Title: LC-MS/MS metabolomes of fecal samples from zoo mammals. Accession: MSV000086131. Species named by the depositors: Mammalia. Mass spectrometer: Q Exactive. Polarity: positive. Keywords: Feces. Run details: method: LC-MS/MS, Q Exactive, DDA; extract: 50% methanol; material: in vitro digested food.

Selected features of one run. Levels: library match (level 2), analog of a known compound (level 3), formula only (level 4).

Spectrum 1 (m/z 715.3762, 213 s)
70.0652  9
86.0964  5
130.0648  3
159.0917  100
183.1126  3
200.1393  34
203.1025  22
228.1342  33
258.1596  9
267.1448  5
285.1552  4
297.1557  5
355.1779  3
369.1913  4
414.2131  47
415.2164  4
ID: Ion C34H51N8O9+, likely [M+H]+ of C34H50N8O9; structure open. Class: Polypeptides.
Assigned peaks: 297.1557 = C13H21N4O4+; 258.1596 = C15H20N3O+; 228.1342 = C10H18N3O3+; 203.1025 = C8H15N2O4+; 200.1393 = C9H18N3O2+; 159.0917 = C10H11N2+; 86.0964 = C5H12N+; 70.0652 = C4H8N+

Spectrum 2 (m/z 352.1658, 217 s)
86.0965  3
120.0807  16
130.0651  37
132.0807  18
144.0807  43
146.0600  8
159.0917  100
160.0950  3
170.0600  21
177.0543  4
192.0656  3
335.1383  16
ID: C20H21N3O3, seen as [M+H]+. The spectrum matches Trp-Phe, NC(Cc1c[nH]c2ccccc12)C(=O)NC(Cc1ccccc1)C(=O)O (MSI level 2). Isomers are not excluded.
Assigned peaks: 335.1383 = C20H19N2O3+ loss of NH3; 192.0656 = C10H10NO3+ (*C(=O)NC(Cc1ccccc1)C(=O)O); 170.0600 = C11H8NO+ loss of C9H14N2O2; 159.0917 = C10H11N2+ tryptophan immonium; 146.0600 = C9H8NO+; 144.0807 = C10H10N+; 132.0807 = C9H10N+ (*Cc1c[nH]c2ccccc12); 130.0651 = C9H8N+ indolylmethyl (quinolinium); 120.0807 = C8H10N+ phenylalanine immonium

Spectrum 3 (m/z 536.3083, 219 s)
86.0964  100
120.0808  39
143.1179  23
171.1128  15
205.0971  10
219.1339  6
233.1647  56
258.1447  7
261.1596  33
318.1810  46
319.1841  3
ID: Ion C26H42N5O7+, likely [M+H]+ of C26H41N5O7; structure open. Class: Polypeptides.
Assigned peaks: 318.1810 = C17H24N3O3+; 261.1596 = C15H21N2O2+; 258.1447 = C11H20N3O4+; 233.1647 = C14H21N2O+; 219.1339 = C9H19N2O4+; 205.0971 = C11H13N2O2+; 171.1128 = C8H15N2O2+; 143.1179 = C7H15N2O+; 120.0808 = C8H10N+; 86.0964 = C5H12N+

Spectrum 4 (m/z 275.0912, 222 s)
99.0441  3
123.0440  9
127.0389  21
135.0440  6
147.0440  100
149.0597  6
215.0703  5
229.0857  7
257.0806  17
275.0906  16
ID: Ion C15H15O5+, likely [M+H]+ of C15H14O5; structure open.
Assigned peaks: 275.0906 = C15H15O5+ (precursor); 257.0806 = C15H13O4+ loss of H2O; 229.0857 = C14H13O3+ loss of CH2O2; 215.0703 = C13H11O3+ loss of C2H4O2; 149.0597 = C9H9O2+ loss of C6H6O3; 147.0440 = C9H7O2+ loss of C6H8O3; 135.0440 = C8H7O2+ loss of C7H8O3; 127.0389 = C6H7O3+ loss of C9H8O2; 123.0440 = C7H7O2+ loss of C8H8O3
Structure candidates for C15H14O5 [M+H]+, most likely first: O=C1C=C2OCC3c4ccc(O)cc4OC3C2(O)CC1 (in silico), p=0.10; O=C1C=C2OC3c4ccc(O)cc4OCC3C2(O)CC1 (in silico), p=0.03; not listed, p=0.87

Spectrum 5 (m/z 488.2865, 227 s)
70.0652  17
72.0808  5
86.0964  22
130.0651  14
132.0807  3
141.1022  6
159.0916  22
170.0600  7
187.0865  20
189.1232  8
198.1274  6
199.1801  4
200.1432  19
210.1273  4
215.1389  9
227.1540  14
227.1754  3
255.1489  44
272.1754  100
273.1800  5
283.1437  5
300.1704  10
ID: Ion C25H38N5O5+, likely [M+H]+ of C25H37N5O5; structure open. Class: Polypeptides.
Assigned peaks: 300.1704 = C17H22N3O2+ loss of C8H16N2O3; 283.1437 = C17H19N2O2+; 272.1754 = C16H22N3O+; 255.1489 = C16H19N2O+; 227.1540 = C15H19N2+; 215.1389 = C10H19N2O3+; 200.1432 = C14H18N+; 199.1801 = C11H23N2O+; 198.1274 = C14H16N+; 189.1232 = C8H17N2O3+; 187.0865 = C11H11N2O+; 170.0600 = C11H8NO+; 159.0916 = C10H11N2+; 141.1022 = C7H13N2O+; 130.0651 = C9H8N+; 86.0964 = C5H12N+; 72.0808 = C4H10N+; 70.0652 = C4H8N+
Structure candidates for C25H37N5O5 [M+H]+, most likely first: CC(C)CC(NC(=O)C(N)Cc1c[nH]c2ccccc12)C(=O)NC(CC(C)C)C(=O)NCC(=O)O (in silico), p=0.06; CCC(C)C(NC(=O)C(N)Cc1c[nH]c2ccccc12)C(=O)NC(CC(C)C)C(=O)NCC(=O)O (in silico), p=0.05; not listed, p=0.89

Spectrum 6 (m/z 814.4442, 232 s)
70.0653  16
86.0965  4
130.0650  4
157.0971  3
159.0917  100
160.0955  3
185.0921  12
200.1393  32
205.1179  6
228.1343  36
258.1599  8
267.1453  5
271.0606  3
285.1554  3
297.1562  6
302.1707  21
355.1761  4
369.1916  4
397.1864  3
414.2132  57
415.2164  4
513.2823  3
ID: Ion C39H60N9O10+, likely [M+H]+ of C39H59N9O10; structure open. Class: Polypeptides.
Assigned peaks: 302.1707 = C13H24N3O5+; 267.1453 = C12H19N4O3+; 258.1599 = C15H20N3O+; 228.1343 = C10H18N3O3+; 205.1179 = C8H17N2O4+; 200.1393 = C9H18N3O2+; 185.0921 = C8H13N2O3+; 159.0917 = C10H11N2+; 86.0965 = C5H12N+; 70.0653 = C4H8N+
Structure candidates for C39H59N9O10 [M+H]+, most likely first: CC(C)CC(NC(=O)C(N)CC(N)=O)C(=O)NC(Cc1c[nH]c2ccccc12)C(=O)NC(C(=O)N1CCCC1C(=O)NC(CO)C(=O)NC(C(=O)O)C(C)C)C(C)C (in silico), p=0.11; not listed, p=0.89

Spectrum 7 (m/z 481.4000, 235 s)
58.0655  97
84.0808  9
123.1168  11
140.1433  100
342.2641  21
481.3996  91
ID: C28H52N2O4, seen as [M+H]+. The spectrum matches Bis(2,2,6,6-tetramethyl-4-piperidyl)sebacate, CC1(C)CC(OC(=O)CCCCCCCCC(=O)OC2CC(C)(C)NC(C)(C)C2)CC(C)(C)N1 (MSI level 2). Isomers are not excluded. Compound class: Fatty Acyls.
Assigned peaks: 481.3996 = C28H53N2O4+ (precursor); 342.2641 = C19H36NO4+ (*OC(=O)CCCCCCCCC(=O)OC1CC(C)(C)NC(C)(C)C1); 140.1433 = C9H18N+ (*C1CC(C)(C)NC(C)(C)C1); 123.1168 = C9H15+; 84.0808 = C5H10N+ tetrahydropyridinium (piperidine type); 58.0655 = C3H8N+

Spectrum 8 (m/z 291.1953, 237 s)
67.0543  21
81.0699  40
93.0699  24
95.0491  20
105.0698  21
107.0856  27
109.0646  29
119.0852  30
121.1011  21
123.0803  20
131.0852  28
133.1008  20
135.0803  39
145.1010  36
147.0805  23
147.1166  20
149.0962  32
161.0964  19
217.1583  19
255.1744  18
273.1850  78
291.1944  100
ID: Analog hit: FA 18:2;O3 | [M+H-2H2O]+ | delta -2.0157 | -H2. That gives C18H27O3+. The formula is firmer than the structure.
Assigned peaks: 291.1944 = C18H27O3+ (precursor); 273.1850 = C18H25O2+ loss of H2O; 255.1744 = C18H23O+ loss of 2 H2O; 161.0964 = C11H13O+ loss of C7H14O2; 149.0962 = C10H13O+ loss of C8H14O2; 147.1166 = C11H15+ loss of C7H12O3; 147.0805 = C10H11O+ loss of C8H16O2; 145.1010 = C11H13+ loss of C7H14O3; 135.0803 = C9H11O+ loss of C9H16O2; 133.1008 = C10H13+ loss of C8H14O3; 131.0852 = C10H11+ loss of C8H16O3; 123.0803 = C8H11O+ loss of C10H16O2; 121.1011 = C9H13+ loss of C9H14O3; 119.0852 = C9H11+ loss of C9H16O3; 109.0646 = C7H9O+ loss of C11H18O2; 107.0856 = C8H11+ loss of C10H16O3; 105.0698 = C8H9+ loss of C10H18O3; 95.0491 = C6H7O+ loss of C12H20O2; 93.0699 = C7H9+ loss of C11H18O3; 81.0699 = C6H9+; 67.0543 = C5H7+

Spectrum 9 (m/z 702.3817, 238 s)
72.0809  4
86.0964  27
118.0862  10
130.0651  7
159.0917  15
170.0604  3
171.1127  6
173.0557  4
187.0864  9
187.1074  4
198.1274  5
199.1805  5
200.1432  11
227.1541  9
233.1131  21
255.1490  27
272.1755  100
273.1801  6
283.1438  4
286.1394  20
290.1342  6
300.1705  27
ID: Composition C34H52N7O9+; not identified further. Class: Polypeptides.
Assigned peaks: 300.1705 = C17H22N3O2+; 290.1342 = C11H20N3O6+; 286.1394 = C12H20N3O5+; 283.1438 = C17H19N2O2+; 272.1755 = C16H22N3O+; 255.1490 = C16H19N2O+; 233.1131 = C9H17N2O5+; 227.1541 = C15H19N2+; 200.1432 = C14H18N+; 199.1805 = C11H23N2O+; 198.1274 = C14H16N+; 187.1074 = C8H15N2O3+; 187.0864 = C11H11N2O+; 171.1127 = C8H15N2O2+; 159.0917 = C10H11N2+; 130.0651 = C9H8N+; 118.0862 = C5H12NO2+; 86.0964 = C5H12N+

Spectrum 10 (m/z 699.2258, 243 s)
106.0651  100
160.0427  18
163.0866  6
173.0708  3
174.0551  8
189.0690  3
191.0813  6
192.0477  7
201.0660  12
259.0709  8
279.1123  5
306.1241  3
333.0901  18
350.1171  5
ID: Composition C32H39N6O8S2+; not identified further. Class: Peptidomimetics.
Assigned peaks: 192.0477 = C10H10NOS+; 191.0813 = C10H11N2O2+; 174.0551 = C10H8NO2+; 163.0866 = C9H11N2O+; 160.0427 = C6H10NO2S+; 106.0651 = C7H8N+

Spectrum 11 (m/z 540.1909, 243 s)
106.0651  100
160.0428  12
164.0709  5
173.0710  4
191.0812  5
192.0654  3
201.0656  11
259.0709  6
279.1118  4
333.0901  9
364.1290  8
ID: Ion C26H30N5O6S+, likely [M+H]+ of C26H29N5O6S; structure open.
Assigned peaks: 191.0812 = C10H11N2O2+; 173.0710 = C10H9N2O+; 164.0709 = C9H10NO2+; 160.0428 = C6H10NO2S+; 106.0651 = C7H8N+

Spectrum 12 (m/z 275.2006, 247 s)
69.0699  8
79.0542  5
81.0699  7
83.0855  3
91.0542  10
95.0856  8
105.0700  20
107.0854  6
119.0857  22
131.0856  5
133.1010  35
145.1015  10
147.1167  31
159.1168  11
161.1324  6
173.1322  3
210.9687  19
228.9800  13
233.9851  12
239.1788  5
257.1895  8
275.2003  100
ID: Composition C18H27O2+; not identified further. Class: Fatty Acyls.
Assigned peaks: 275.2003 = C18H27O2+ (precursor); 257.1895 = C18H25O+ loss of H2O; 239.1788 = C18H23+ loss of 2 H2O; 173.1322 = C13H17+ loss of C5H10O2; 161.1324 = C12H17+ loss of C6H10O2; 159.1168 = C12H15+ loss of C6H12O2; 147.1167 = C11H15+ loss of C7H12O2; 145.1015 = C11H13+ loss of C7H14O2; 133.1010 = C10H13+ loss of C8H14O2; 131.0856 = C10H11+ loss of C8H16O2; 119.0857 = C9H11+ loss of C9H16O2; 107.0854 = C8H11+ loss of C10H16O2; 105.0700 = C8H9+ loss of C10H18O2; 95.0856 = C7H11+ loss of C11H16O2; 91.0542 = C7H7+ loss of C11H20O2; 83.0855 = C6H11+ loss of C12H16O2; 81.0699 = C6H9+ loss of C12H18O2; 79.0542 = C6H7+ loss of C12H20O2; 69.0699 = C5H9+

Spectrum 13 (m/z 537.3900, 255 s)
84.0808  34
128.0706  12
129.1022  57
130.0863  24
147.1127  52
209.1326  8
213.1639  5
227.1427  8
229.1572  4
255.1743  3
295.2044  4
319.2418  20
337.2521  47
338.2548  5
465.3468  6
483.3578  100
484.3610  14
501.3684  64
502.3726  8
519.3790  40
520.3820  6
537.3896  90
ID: [M+H]+, C30H52N2O6, CC(CCC(=O)NC(CCCCN)C(=O)O)C1CCC2C3C(O)CC4CC(O)CCC4(C)C3CC(O)C12C, Lys-CA [level 2].
Assigned peaks: 537.3896 = C30H53N2O6+ (precursor); 519.3790 = C30H51N2O5+ loss of H2O; 501.3684 = C30H49N2O4+ loss of 2 H2O; 483.3578 = C30H47N2O3+ loss of 3 H2O; 465.3468 = C30H45N2O2+ loss of H8O4; 295.2044 = C21H27O+; 255.1743 = C18H23O+; 227.1427 = C16H19O+; 213.1639 = C16H21+; 209.1326 = C16H17+; 147.1127 = C6H15N2O2+ (*NC(CCCCN)C(=O)O); 130.0863 = C6H12NO2+ (*C(CCCCN)C(=O)O); 129.1022 = C6H13N2O+; 128.0706 = C6H10NO2+; 84.0808 = C5H10N+

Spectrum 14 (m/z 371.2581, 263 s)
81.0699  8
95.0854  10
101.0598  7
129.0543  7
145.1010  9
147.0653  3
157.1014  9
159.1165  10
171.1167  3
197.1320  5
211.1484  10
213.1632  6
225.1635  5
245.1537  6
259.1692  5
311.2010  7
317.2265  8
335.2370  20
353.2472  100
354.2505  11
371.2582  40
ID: Composition C24H35O3+; not identified further. Class: Steroids and steroid derivatives.
Assigned peaks: 371.2582 = C24H35O3+ (precursor); 353.2472 = C24H33O2+ loss of H2O; 335.2370 = C24H31O+ loss of 2 H2O; 317.2265 = C24H29+ loss of 3 H2O; 311.2010 = C21H27O2+ loss of C3H8O; 259.1692 = C17H23O2+ loss of C7H12O; 245.1537 = C16H21O2+ loss of C8H14O; 225.1635 = C17H21+ loss of C7H14O3; 213.1632 = C16H21+ loss of C8H14O3; 211.1484 = C16H19+ loss of C8H16O3; 197.1320 = C15H17+ loss of C9H18O3; 159.1165 = C12H15+; 157.1014 = C12H13+; 145.1010 = C11H13+; 129.0543 = C6H9O3+; 101.0598 = C5H9O2+; 95.0854 = C7H11+; 81.0699 = C6H9+

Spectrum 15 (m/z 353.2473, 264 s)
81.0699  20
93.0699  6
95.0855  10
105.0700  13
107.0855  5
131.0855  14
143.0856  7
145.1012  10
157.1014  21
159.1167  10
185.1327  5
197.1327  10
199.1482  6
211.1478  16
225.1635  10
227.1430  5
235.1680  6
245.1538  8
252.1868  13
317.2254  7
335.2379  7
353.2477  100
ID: Composition C24H33O2+; not identified further. Class: Steroids and steroid derivatives.
Assigned peaks: 353.2477 = C24H33O2+ (precursor); 335.2379 = C24H31O+ loss of H2O; 317.2254 = C24H29+ loss of 2 H2O; 252.1868 = C19H24+•; 245.1538 = C16H21O2+ loss of C8H12; 227.1430 = C16H19O+ loss of C8H14O; 225.1635 = C17H21+ loss of C7H12O2; 211.1478 = C16H19+ loss of C8H14O2; 199.1482 = C15H19+ loss of C9H14O2; 197.1327 = C15H17+ loss of C9H16O2; 185.1327 = C14H17+ loss of C10H16O2; 159.1167 = C12H15+ loss of C12H18O2; 157.1014 = C12H13+ loss of C12H20O2; 145.1012 = C11H13+; 143.0856 = C11H11+; 131.0855 = C10H11+; 107.0855 = C8H11+; 105.0700 = C8H9+; 95.0855 = C7H11+; 93.0699 = C7H9+; 81.0699 = C6H9+

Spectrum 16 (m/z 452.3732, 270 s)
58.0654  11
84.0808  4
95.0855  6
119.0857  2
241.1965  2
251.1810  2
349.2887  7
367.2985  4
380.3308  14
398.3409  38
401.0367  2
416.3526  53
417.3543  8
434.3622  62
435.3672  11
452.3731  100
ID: Composition C27H50NO4+; not identified further.
Assigned peaks: 452.3731 = C27H50NO4+ (precursor); 434.3622 = C27H48NO3+ loss of H2O; 416.3526 = C27H46NO2+ loss of 2 H2O; 398.3409 = C27H44NO+ loss of 3 H2O; 380.3308 = C27H42N+ loss of H8O4; 367.2985 = C26H39O+ loss of CH11NO3; 349.2887 = C26H37+ loss of CH13NO4; 95.0855 = C7H11+; 84.0808 = C5H10N+; 58.0654 = C3H8N+

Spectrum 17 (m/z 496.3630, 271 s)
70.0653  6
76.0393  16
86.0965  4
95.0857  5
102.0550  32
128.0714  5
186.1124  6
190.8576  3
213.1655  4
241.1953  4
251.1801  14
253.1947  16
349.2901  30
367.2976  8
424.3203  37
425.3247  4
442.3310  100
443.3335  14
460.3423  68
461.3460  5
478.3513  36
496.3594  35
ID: Ion C28H50NO6+, likely [M+H]+ of C28H49NO6; structure open. Class: Steroids and steroid derivatives.
Assigned peaks: 496.3594 = C28H50NO6+ (precursor); 478.3513 = C28H48NO5+ loss of H2O; 460.3423 = C28H46NO4+ loss of 2 H2O; 442.3310 = C28H44NO3+ loss of 3 H2O; 424.3203 = C28H42NO2+ loss of H8O4; 349.2901 = C26H37+ loss of C2H13NO6; 253.1947 = C19H25+; 251.1801 = C19H23+; 186.1124 = C9H16NO3+; 128.0714 = C6H10NO2+; 102.0550 = C4H8NO2+; 95.0857 = C7H11+; 76.0393 = C2H6NO2+; 70.0653 = C4H8N+

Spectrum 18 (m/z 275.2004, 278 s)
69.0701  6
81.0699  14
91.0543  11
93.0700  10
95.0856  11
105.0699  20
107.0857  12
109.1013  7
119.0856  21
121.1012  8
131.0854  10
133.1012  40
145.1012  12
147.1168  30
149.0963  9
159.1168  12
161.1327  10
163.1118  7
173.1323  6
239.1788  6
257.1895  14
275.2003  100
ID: Composition C18H27O2+; not identified further. Class: Fatty Acyls.
Assigned peaks: 275.2003 = C18H27O2+ (precursor); 257.1895 = C18H25O+ loss of H2O; 239.1788 = C18H23+ loss of 2 H2O; 173.1323 = C13H17+ loss of C5H10O2; 163.1118 = C11H15O+ loss of C7H12O; 161.1327 = C12H17+ loss of C6H10O2; 159.1168 = C12H15+ loss of C6H12O2; 149.0963 = C10H13O+ loss of C8H14O; 147.1168 = C11H15+ loss of C7H12O2; 145.1012 = C11H13+ loss of C7H14O2; 133.1012 = C10H13+ loss of C8H14O2; 131.0854 = C10H11+ loss of C8H16O2; 121.1012 = C9H13+ loss of C9H14O2; 119.0856 = C9H11+ loss of C9H16O2; 109.1013 = C8H13+ loss of C10H14O2; 107.0857 = C8H11+ loss of C10H16O2; 105.0699 = C8H9+ loss of C10H18O2; 95.0856 = C7H11+ loss of C11H16O2; 93.0700 = C7H9+ loss of C11H18O2; 91.0543 = C7H7+ loss of C11H20O2; 81.0699 = C6H9+ loss of C12H18O2; 69.0701 = C5H9+

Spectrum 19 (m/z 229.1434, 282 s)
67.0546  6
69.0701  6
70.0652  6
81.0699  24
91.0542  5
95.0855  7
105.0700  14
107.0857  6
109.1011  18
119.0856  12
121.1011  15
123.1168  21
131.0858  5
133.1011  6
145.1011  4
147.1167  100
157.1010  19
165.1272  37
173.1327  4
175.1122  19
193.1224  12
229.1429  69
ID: [M+H]+ of C12H20O4. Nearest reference: FA 12:2;O2; the fit is partial.
Assigned peaks: 229.1429 = C12H21O4+ (precursor); 193.1224 = C12H17O2+ loss of 2 H2O; 175.1122 = C12H15O+ loss of 3 H2O; 165.1272 = C11H17O+ loss of CH2O2 + H2O; 157.1010 = C12H13+ loss of H8O4; 147.1167 = C11H15+ loss of CH6O4; 133.1011 = C10H13+ loss of C2H8O4; 123.1168 = C9H15+ loss of C3H6O4; 121.1011 = C9H13+ loss of C3H8O4; 119.0856 = C9H11+ loss of C3H10O4; 109.1011 = C8H13+ loss of C4H8O4; 107.0857 = C8H11+ loss of C4H10O4; 105.0700 = C8H9+ loss of C4H12O4; 95.0855 = C7H11+ loss of C5H10O4; 91.0542 = C7H7+ loss of C5H14O4; 81.0699 = C6H9+ loss of C6H12O4; 69.0701 = C5H9+ loss of C7H12O4; 67.0546 = C5H7+ loss of C7H14O4

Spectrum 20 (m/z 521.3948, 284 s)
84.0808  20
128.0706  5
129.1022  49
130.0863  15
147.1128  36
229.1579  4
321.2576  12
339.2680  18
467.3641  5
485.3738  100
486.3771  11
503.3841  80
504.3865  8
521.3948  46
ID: Neutral formula C30H52N2O5 ([M+H]+); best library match Lys-DCA, SMILES CC(CCC(=O)NC(CCCCN)C(=O)O)C1CCC2C3CCC4CC(O)CCC4(C)C3CC(O)C12C. The spectrum does not separate it from Lys-CDCA (CC(CCC(=O)NC(CCCCN)C(=O)O)C1CCC2C3C(O)CC4CC(O)CCC4(C)C3CCC12C).
Assigned peaks: 521.3948 = C30H53N2O5+ (precursor); 503.3841 = C30H51N2O4+ loss of H2O; 485.3738 = C30H49N2O3+ loss of 2 H2O; 467.3641 = C30H47N2O2+ loss of 3 H2O; 229.1579 = C16H21O+; 147.1128 = C6H15N2O2+; 130.0863 = C6H12NO2+; 129.1022 = C6H13N2O+; 128.0706 = C6H10NO2+; 84.0808 = C5H10N+

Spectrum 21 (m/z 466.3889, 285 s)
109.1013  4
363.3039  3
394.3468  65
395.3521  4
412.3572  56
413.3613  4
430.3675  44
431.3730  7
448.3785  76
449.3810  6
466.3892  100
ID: Ion C28H52NO4+, likely [M+H]+ of C28H51NO4; structure open. Class: Steroids and steroid derivatives.
Assigned peaks: 466.3892 = C28H52NO4+ (precursor); 448.3785 = C28H50NO3+ loss of H2O; 430.3675 = C28H48NO2+ loss of 2 H2O; 412.3572 = C28H46NO+ loss of 3 H2O; 394.3468 = C28H44N+ loss of H8O4; 109.1013 = C8H13+

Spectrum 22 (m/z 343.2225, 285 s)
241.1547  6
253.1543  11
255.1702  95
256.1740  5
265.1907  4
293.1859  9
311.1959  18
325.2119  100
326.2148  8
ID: Ion C17H31N2O5+, likely [M+H]+ of C17H30N2O5; structure open.
Assigned peaks: 325.2119 = C17H29N2O4+ loss of H2O; 311.1959 = C16H27N2O4+ loss of CH4O; 293.1859 = C16H25N2O3+ loss of CH6O2; 255.1702 = C13H23N2O3+ loss of C4H8O2; 253.1543 = C13H21N2O3+ loss of C4H10O2; 241.1547 = C12H21N2O3+ loss of C5H10O2
Structure candidates for C17H30N2O5 [M+H]+, most likely first: CCCCC12CN3CC(C)(CN(C1)C3C(O)C(O)C(O)CO)C2=O, p=0.21; not listed, p=0.79

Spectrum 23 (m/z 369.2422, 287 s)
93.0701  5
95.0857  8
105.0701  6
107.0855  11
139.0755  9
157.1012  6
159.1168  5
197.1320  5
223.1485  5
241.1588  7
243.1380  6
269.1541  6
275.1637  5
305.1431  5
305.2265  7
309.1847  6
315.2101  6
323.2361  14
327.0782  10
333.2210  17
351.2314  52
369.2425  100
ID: Composition C24H33O3+; not identified further.
Assigned peaks: 369.2425 = C24H33O3+ (precursor); 351.2314 = C24H31O2+ loss of H2O; 333.2210 = C24H29O+ loss of 2 H2O; 323.2361 = C23H31O+ loss of CH2O2; 315.2101 = C24H27+ loss of 3 H2O; 309.1847 = C21H25O2+ loss of C3H8O; 305.2265 = C23H29+ loss of CH2O2 + H2O; 275.1637 = C17H23O3+ loss of C7H10; 269.1541 = C18H21O2+ loss of C6H12O; 243.1380 = C16H19O2+ loss of C8H14O; 241.1588 = C17H21O+ loss of C7H12O2; 223.1485 = C17H19+ loss of C7H14O3; 197.1320 = C15H17+ loss of C9H16O3; 159.1168 = C12H15+; 157.1012 = C12H13+; 139.0755 = C8H11O2+; 107.0855 = C8H11+; 105.0701 = C8H9+; 95.0857 = C7H11+; 93.0701 = C7H9+

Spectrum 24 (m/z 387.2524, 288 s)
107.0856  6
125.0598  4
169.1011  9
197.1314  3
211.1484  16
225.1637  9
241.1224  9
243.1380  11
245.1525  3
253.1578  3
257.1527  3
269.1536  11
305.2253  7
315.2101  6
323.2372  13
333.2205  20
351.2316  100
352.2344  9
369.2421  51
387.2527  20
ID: Level 3: related to the [M+H-2H2O]+ ion of 3alpha,6beta,7beta,12alpha-Tetrahydroxy-5beta-cholan-24-oic Acid, CC(CCC(=O)O)C1CCC2C3C(O)C(O)C4CC(O)CCC4(C)C3CC(O)C12C, with -H2 (-2.0157 Da). Ion formula C24H35O4+. The scaffold is a hypothesis.
Assigned peaks: 387.2527 = C24H35O4+ (precursor); 369.2421 = C24H33O3+ loss of H2O; 351.2316 = C24H31O2+ loss of 2 H2O; 333.2205 = C24H29O+ loss of 3 H2O; 323.2372 = C23H31O+ loss of CH2O2 + H2O; 315.2101 = C24H27+ loss of H8O4; 305.2253 = C23H29+ loss of CH6O4; 257.1527 = C17H21O2+ loss of C7H14O2; 243.1380 = C16H19O2+ loss of C8H16O2; 225.1637 = C17H21+ loss of C7H14O4; 211.1484 = C16H19+ loss of C8H16O4; 169.1011 = C13H13+; 107.0856 = C8H11+

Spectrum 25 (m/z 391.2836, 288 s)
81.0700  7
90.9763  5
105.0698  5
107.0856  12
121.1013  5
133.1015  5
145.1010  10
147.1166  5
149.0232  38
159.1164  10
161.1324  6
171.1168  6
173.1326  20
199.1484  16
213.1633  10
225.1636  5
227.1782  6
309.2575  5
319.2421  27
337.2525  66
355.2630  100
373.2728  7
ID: Composition C24H39O4+; not identified further. Class: Steroids and steroid derivatives.
Assigned peaks: 373.2728 = C24H37O3+ loss of H2O; 355.2630 = C24H35O2+ loss of 2 H2O; 337.2525 = C24H33O+ loss of 3 H2O; 319.2421 = C24H31+ loss of H8O4; 309.2575 = C23H33+ loss of CH6O4; 213.1633 = C16H21+ loss of C8H18O4; 199.1484 = C15H19+ loss of C9H20O4; 173.1326 = C13H17+; 171.1168 = C13H15+; 161.1324 = C12H17+; 159.1164 = C12H15+; 149.0232 = C8H5O3+; 147.1166 = C11H15+; 145.1010 = C11H13+; 133.1015 = C10H13+; 121.1013 = C9H13+; 107.0856 = C8H11+; 105.0698 = C8H9+; 81.0700 = C6H9+
